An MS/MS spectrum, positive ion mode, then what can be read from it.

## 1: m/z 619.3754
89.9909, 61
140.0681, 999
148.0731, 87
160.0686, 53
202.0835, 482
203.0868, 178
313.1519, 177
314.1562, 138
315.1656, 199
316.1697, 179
No confident match or formula. It comes off at 295 s.

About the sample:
Source: Rattus norvegicus
Acquired on: Q Exactive
Extract: methanol-water methanol-water (1:1)
Treatment: control diet
Time: time point 3
Method: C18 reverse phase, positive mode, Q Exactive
Material: feces
Sleep: sleep deprivation
Latitude and longitude as deposited: 42.06 N, 87.67 W
Strain: Sprague Dawley
Project: ONR Primary - Stool and Plasma
Keywords: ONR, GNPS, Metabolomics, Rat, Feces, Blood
